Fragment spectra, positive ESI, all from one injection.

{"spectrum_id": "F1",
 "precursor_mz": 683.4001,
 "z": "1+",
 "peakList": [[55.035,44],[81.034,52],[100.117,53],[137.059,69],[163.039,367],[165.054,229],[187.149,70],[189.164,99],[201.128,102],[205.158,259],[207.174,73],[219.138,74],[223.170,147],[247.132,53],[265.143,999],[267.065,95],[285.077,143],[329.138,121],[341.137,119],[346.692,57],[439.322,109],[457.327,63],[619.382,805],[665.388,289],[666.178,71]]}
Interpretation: Ion C36H59O12+, likely [M+H]+ of C36H58O12; structure open. Confidence 0.90. Retention time: 5.1 min.
Fragment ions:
- 665.388 C36H57O11+
- 619.382 C35H55O9+
- 439.322 C29H43O3+
- 341.137 C20H21O5+
- 329.138 C19H21O5+
- 285.077 C16H13O5+
- 267.065 C16H11O4+
- 265.143 C15H21O4+
- 247.132 C15H19O3+
- 223.170 C14H23O2+
- 219.138 C14H19O2+
- 207.174 C14H23O+
- 205.158 C14H21O+
- 201.128 C14H17O+
- 189.164 C14H21+
- 187.149 C14H19+
- 165.054 C9H9O3+
- 163.039 C9H7O3+
- 137.059 C8H9O2+
- 81.034 C5H5O+

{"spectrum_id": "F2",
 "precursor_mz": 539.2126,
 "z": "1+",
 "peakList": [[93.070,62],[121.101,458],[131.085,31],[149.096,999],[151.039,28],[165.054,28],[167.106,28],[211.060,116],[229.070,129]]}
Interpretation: Ion formula C26H35O12+; adduct and structure open. Confidence 1.00. Retention time: 5.1 min.
Fragment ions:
- 229.070 C10H13O6+
- 211.060 C10H11O5+
- 149.096 C10H13O+
- 121.101 C9H13+
- 93.070 C7H9+

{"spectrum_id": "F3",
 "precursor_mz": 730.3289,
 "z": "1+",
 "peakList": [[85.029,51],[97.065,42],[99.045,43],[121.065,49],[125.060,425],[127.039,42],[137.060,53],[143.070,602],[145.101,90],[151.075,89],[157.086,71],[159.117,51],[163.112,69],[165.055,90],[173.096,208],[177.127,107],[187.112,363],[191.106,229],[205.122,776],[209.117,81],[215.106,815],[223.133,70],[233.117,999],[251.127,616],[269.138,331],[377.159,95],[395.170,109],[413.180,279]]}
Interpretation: Ion C34H52NO16+, likely [M+NH4]+ of C34H48O16; structure open. Confidence 0.93. Retention time: 5.1 min.
Fragment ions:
- 413.180 C20H29O9+
- 395.170 C20H27O8+
- 377.159 C20H25O7+
- 269.138 C14H21O5+
- 251.127 C14H19O4+
- 233.117 C14H17O3+
- 223.133 C13H19O3+
- 215.106 C14H15O2+
- 209.117 C12H17O3+
- 205.122 C13H17O2+
- 191.106 C12H15O2+
- 187.112 C13H15O+
- 177.127 C12H17O+
- 173.096 C12H13O+
- 165.055 C9H9O3+
- 163.112 C11H15O+
- 159.117 C12H15+
- 157.086 C8H13O3+
- 151.075 C9H11O2+
- 145.101 C11H13+
- 143.070 C7H11O3+
- 137.060 C8H9O2+
- 127.039 C6H7O3+
- 125.060 C7H9O2+
- 121.065 C8H9O+
- 99.045 C5H7O2+
- 97.065 C6H9O+
- 85.029 C4H5O2+

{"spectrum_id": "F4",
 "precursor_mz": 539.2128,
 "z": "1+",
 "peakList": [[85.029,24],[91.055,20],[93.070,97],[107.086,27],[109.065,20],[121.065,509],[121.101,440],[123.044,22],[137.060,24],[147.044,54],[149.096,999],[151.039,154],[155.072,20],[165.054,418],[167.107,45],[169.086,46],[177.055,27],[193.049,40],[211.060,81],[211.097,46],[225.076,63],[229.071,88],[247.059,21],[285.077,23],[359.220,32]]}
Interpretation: Ion formula C26H35O12+; adduct and structure open. Confidence 1.00. Retention time: 5.1 min.
Fragment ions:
- 229.071 C10H13O6+
- 225.076 C11H13O5+
- 211.097 C11H15O4+
- 211.060 C10H11O5+
- 193.049 C10H9O4+
- 169.086 C9H13O3+
- 167.107 C10H15O2+
- 165.054 C9H9O3+
- 151.039 C8H7O3+
- 149.096 C10H13O+
- 147.044 C9H7O2+
- 121.101 C9H13+
- 121.065 C8H9O+
- 93.070 C7H9+

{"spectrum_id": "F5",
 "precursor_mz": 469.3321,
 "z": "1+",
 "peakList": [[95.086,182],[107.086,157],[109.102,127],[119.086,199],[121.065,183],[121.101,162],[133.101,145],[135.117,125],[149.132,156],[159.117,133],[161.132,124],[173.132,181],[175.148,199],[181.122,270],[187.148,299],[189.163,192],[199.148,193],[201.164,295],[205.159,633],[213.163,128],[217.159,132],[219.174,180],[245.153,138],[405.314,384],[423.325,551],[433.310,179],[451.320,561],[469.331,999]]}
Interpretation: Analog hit: Asiatic Acid | CC1CCC2(C(=O)O)CCC3(C)C(=CCC4C5(C)CC(O)C(O)C(C)(CO)C5CCC43C)C2C1C | [M+H-H2O]+ | delta -2.0157 | -H2. 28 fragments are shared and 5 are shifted. That gives C30H45O4+. The scaffold is a hypothesis. Retention time: 5.2 min.
Fragment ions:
- 469.331 C30H45O4+ (precursor)
- 451.320 C30H43O3+
- 433.310 C30H41O2+
- 423.325 C29H43O2+
- 405.314 C29H41O+
- 245.153 C16H21O2+
- 219.174 C15H23O+
- 217.159 C15H21O+
- 213.163 C16H21+
- 205.159 C14H21O+
- 201.164 C15H21+
- 199.148 C15H19+
- 189.163 C14H21+
- 187.148 C14H19+
- 175.148 C13H19+
- 173.132 C13H17+
- 161.132 C12H17+
- 159.117 C12H15+
- 149.132 C11H17+
- 135.117 C10H15+
- 133.101 C10H13+
- 121.101 C9H13+
- 119.086 C9H11+
- 109.102 C8H13+
- 107.086 C8H11+
- 95.086 C7H11+

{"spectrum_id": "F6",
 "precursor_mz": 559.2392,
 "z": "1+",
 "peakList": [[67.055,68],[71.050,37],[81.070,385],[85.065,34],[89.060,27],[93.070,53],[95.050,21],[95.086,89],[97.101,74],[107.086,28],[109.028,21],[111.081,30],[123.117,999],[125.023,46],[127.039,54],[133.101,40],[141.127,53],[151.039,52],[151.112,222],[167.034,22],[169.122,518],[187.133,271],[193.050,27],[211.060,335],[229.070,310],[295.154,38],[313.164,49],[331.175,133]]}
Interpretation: Ion C26H39O13+, likely [M+H]+ of C26H38O13; structure open. Confidence 0.97. Retention time: 5.2 min.
Fragment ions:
- 331.175 C16H27O7+
- 313.164 C16H25O6+
- 229.070 C10H13O6+
- 211.060 C10H11O5+
- 187.133 C10H19O3+
- 169.122 C10H17O2+
- 151.112 C10H15O+
- 151.039 C8H7O3+
- 141.127 C9H17O+
- 133.101 C10H13+
- 127.039 C6H7O3+
- 125.023 C6H5O3+
- 123.117 C9H15+
- 97.101 C7H13+
- 95.086 C7H11+
- 93.070 C7H9+
- 81.070 C6H9+
- 67.055 C5H7+

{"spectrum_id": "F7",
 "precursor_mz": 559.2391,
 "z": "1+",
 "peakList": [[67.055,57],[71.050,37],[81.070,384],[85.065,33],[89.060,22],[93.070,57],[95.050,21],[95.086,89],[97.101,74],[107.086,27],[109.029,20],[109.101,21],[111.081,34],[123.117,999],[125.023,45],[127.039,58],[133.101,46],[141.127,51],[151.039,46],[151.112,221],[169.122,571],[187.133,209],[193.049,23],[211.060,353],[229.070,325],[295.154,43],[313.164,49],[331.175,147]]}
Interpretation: Ion C26H39O13+, likely [M+H]+ of C26H38O13; structure open. Confidence 0.97. Retention time: 5.2 min.
Fragment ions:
- 331.175 C16H27O7+
- 313.164 C16H25O6+
- 295.154 C16H23O5+
- 229.070 C10H13O6+
- 211.060 C10H11O5+
- 187.133 C10H19O3+
- 169.122 C10H17O2+
- 151.112 C10H15O+
- 151.039 C8H7O3+
- 141.127 C9H17O+
- 133.101 C10H13+
- 127.039 C6H7O3+
- 125.023 C6H5O3+
- 123.117 C9H15+
- 97.101 C7H13+
- 95.086 C7H11+
- 93.070 C7H9+
- 81.070 C6H9+
- 67.055 C5H7+

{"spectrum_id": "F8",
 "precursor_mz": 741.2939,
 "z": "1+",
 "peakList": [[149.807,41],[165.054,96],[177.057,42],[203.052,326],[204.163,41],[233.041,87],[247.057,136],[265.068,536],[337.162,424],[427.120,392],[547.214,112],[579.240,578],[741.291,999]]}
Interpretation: Ion C33H50NaO17+, likely [M+Na]+ of C33H50O17; structure open. Confidence 0.99. Retention time: 5.2 min.
Structure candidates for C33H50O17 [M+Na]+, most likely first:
- 0.11 CC=C1C(OC2OC(CO)C(O)C(O)C2O)OC=C(C(=O)OC)C1CC(=O)OCC=C(C)CCC=C(C)COC1OC(CO)C(O)C(O)C1O (in silico)
- 0.89 other
Fragment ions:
- 741.291 C33H50NaO17+ (precursor)
- 579.240 C27H40NaO12+
- 547.214 C26H36NaO11+
- 427.120 C17H24NaO11+
- 337.162 C16H26NaO6+
- 265.068 C11H14NaO6+
- 247.057 C11H12NaO5+
- 233.041 C10H10NaO5+
- 203.052 C6H12NaO6+
- 165.054 C9H9O3+

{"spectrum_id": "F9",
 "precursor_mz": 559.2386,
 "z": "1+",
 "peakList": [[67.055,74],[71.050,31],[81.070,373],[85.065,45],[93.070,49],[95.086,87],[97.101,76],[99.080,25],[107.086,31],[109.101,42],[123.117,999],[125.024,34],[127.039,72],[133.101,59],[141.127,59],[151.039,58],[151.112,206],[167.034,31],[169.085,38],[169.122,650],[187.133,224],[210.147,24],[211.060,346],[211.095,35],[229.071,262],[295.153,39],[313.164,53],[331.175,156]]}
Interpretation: Ion C26H39O13+, likely [M+H]+ of C26H38O13; structure open. Confidence 0.97. Retention time: 5.2 min.
Fragment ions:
- 331.175 C16H27O7+
- 313.164 C16H25O6+
- 229.071 C10H13O6+
- 211.060 C10H11O5+
- 187.133 C10H19O3+
- 169.122 C10H17O2+
- 151.112 C10H15O+
- 151.039 C8H7O3+
- 141.127 C9H17O+
- 133.101 C10H13+
- 127.039 C6H7O3+
- 123.117 C9H15+
- 109.101 C8H13+
- 97.101 C7H13+
- 95.086 C7H11+
- 93.070 C7H9+
- 85.065 C5H9O+
- 81.070 C6H9+
- 67.055 C5H7+

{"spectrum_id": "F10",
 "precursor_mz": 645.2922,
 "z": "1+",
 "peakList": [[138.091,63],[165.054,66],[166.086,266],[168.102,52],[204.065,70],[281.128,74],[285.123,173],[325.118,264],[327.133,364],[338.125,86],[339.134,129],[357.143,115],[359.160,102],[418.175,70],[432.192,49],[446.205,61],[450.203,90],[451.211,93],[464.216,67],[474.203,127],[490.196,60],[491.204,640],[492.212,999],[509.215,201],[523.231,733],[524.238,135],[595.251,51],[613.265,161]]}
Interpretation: Ion C35H41N4O8+, likely [M+H]+ of C35H40N4O8; structure open. Confidence 0.99. Retention time: 5.2 min.
Structure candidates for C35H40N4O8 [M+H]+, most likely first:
- 0.30 C=CC1=C(C)C(CC2=NC(=C3c4[nH]c(Cc5[nH]c(C=O)c(C)c5CCO)c(C)c4C(=O)C3C(=O)OC)C(CCC(=O)O)C2C)NC1=O
- 0.70 other
Fragment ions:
- 613.265 C34H37N4O7+
- 524.238 C28H34N3O7+
- 523.231 C30H35O8+
- 492.212 C27H30N3O6+
- 490.196 C27H28N3O6+
- 474.203 C27H28N3O5+
- 464.216 C26H30N3O5+
- 450.203 C25H28N3O5+
- 446.205 C26H28N3O4+
- 432.192 C25H26N3O4+
- 418.175 C24H24N3O4+
- 359.160 C19H23N2O5+
- 357.143 C19H21N2O5+
- 339.134 C19H19N2O4+
- 327.133 C18H19N2O4+
- 325.118 C18H17N2O4+
- 285.123 C16H17N2O3+
- 281.128 C17H17N2O2+
- 204.065 C11H10NO3+
- 168.102 C9H14NO2+
- 166.086 C9H12NO2+
- 165.054 C9H9O3+
- 138.091 C8H12NO+

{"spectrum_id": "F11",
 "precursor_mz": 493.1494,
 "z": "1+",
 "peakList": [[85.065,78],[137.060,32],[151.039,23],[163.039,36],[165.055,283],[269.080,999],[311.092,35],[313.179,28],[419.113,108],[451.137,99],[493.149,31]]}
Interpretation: Ion formula C27H25O9+; adduct and structure open. Confidence 0.93. Retention time: 5.2 min.
Fragment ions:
- 493.149 C27H25O9+ (precursor)
- 451.137 C25H23O8+
- 419.113 C24H19O7+
- 269.080 C16H13O4+
- 165.055 C9H9O3+
- 85.065 C5H9O+

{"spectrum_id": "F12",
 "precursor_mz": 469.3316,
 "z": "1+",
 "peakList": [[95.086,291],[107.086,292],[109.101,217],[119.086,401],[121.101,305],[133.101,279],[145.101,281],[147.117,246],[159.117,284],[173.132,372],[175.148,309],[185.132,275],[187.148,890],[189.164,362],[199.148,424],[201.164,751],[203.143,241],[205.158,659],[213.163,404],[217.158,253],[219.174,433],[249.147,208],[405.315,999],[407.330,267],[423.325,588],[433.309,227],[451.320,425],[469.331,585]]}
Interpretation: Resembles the [M+H]+ spectrum of a known compound (C=C(C)C1CCC2(C(=O)O)CCC3(C)C(CCC4C5(C)CCC(=O)C(C)(C)C5C(O)CC43C)C12, m/z 471.3469); the precursor differs by -H2. 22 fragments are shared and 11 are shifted. Likely C30H44O4, observed as [M+H]+. The scaffold is a hypothesis. Retention time: 5.2 min.
Fragment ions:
- 469.331 C30H45O4+ (precursor)
- 451.320 C30H43O3+
- 433.309 C30H41O2+
- 407.330 C29H43O+
- 405.315 C29H41O+
- 219.174 C15H23O+
- 217.158 C15H21O+
- 213.163 C16H21+
- 205.158 C14H21O+
- 203.143 C14H19O+
- 201.164 C15H21+
- 199.148 C15H19+
- 189.164 C14H21+
- 187.148 C14H19+
- 185.132 C14H17+
- 175.148 C13H19+
- 173.132 C13H17+
- 159.117 C12H15+
- 147.117 C11H15+
- 145.101 C11H13+
- 133.101 C10H13+
- 121.101 C9H13+
- 119.086 C9H11+
- 109.101 C8H13+
- 107.086 C8H11+
- 95.086 C7H11+

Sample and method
Sample origin: Fraxinus pennsylvanica
Instrument: Orbitrap Fusion
Sample: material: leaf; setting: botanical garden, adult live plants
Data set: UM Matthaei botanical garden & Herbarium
